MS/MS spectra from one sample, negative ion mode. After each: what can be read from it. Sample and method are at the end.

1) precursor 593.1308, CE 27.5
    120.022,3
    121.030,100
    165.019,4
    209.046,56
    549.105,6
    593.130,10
Ion C30H25O13-, likely [M-H]- of C30H26O13; structure open. Confidence 0.93.
Ranked candidates for C30H26O13 [M-H]-: O=C(O)c1ccc(C(=O)OCCOC(=O)c2ccc(C(=O)OCCOC(=O)c3ccc(C(=O)OCCO)cc3)cc2)cc1, p=29% | other, p=71%
Assigned peaks: 121.030 C7H5O2- | 165.019 C8H5O4- | 209.046 C10H9O5- | 549.105 C28H21O12- loss of C2H4O | 593.130 precursor

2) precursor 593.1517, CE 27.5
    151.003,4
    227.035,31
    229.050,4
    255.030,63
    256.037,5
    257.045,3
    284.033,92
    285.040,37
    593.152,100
[M-H]- of kaempferol-3-O-rutinoside (C27H30O15); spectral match. CC1OC(OCC2OC(Oc3c(-c4ccc(O)cc4)oc4cc(O)cc(O)c4c3=O)C(O)C(O)C2O)C(O)C(O)C1O Could also be Kaempferol-3-O-glucosyl(1-2)rhamnoside (CC1OC(Oc2c(-c3ccc(O)cc3)oc3cc(O)cc(O)c3c2=O)C(OC2OC(CO)C(O)C(O)C2O)C(O)C1O). Compound class: Phenylpropanoids and polyketides / Flavonoids.
Assigned peaks: 227.035 C13H7O4- | 229.050 C13H9O4- | 257.045 C14H9O5- | 284.033 C15H8O6-• | 285.040 C15H9O6- | 593.152 precursor

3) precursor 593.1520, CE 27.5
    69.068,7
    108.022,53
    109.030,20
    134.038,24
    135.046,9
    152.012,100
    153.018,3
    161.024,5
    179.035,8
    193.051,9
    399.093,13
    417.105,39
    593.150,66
Ion C27H29O15-, likely [M-H]- of C27H30O15; structure open. Likely class: Organooxygen compounds. Confidence 0.92.
Ranked candidates for C27H30O15 [M-H]-: COc1cc(C=CC(=O)OCC2(O)COC(OC3C(Oc4ccc(O)c(C(=O)O)c4)OCC(O)C3O)C2O)ccc1O (in silico), p=10% | other, p=90%
Assigned peaks: 108.022 C6H4O2-• | 109.030 C6H5O2- | 134.038 C8H6O2-• | 135.046 C8H7O2- | 152.012 C7H4O4-• | 161.024 C9H5O3- | 179.035 C9H7O4- | 193.051 C10H9O4- | 399.093 C17H19O11- loss of C10H10O4 | 417.105 C17H21O12- loss of C10H8O3 | 593.150 precursor

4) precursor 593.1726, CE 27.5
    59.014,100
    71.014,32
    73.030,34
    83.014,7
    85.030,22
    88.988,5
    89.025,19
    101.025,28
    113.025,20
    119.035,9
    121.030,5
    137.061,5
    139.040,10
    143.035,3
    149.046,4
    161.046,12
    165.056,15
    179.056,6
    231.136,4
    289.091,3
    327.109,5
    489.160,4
Composition C24H33O17-; not identified further. Confidence 0.98.
Assigned peaks: 59.014 C2H3O2- | 71.014 C3H3O2- | 73.030 C3H5O2- | 83.014 C4H3O2- | 85.030 C4H5O2- | 88.988 C2HO4- | 89.025 C3H5O3- | 101.025 C4H5O3- | 113.025 C5H5O3- | 119.035 C4H7O4- | 121.030 C7H5O2- | 137.061 C8H9O2- | 139.040 C7H7O3- | 161.046 C6H9O5- | 165.056 C9H9O3- | 179.056 C6H11O6- | 327.109 C15H19O8-

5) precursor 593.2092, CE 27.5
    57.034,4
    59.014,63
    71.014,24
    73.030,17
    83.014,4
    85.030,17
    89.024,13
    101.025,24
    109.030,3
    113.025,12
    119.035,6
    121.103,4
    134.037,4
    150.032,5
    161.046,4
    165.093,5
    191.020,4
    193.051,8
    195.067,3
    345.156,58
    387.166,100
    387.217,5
Composition C25H37O16-; not identified further. Confidence 0.93.
Assigned peaks: 59.014 C2H3O2- | 71.014 C3H3O2- | 73.030 C3H5O2- | 83.014 C4H3O2- | 85.030 C4H5O2- | 89.024 C3H5O3- | 101.025 C4H5O3- | 113.025 C5H5O3- | 119.035 C4H7O4- | 165.093 C10H13O2- | 193.051 C10H9O4- | 345.156 C16H25O8- | 387.166 C18H27O9-

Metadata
Source given for the study: Leonurus japonicus
Mass spectrometer: Q Exactive
Dataset: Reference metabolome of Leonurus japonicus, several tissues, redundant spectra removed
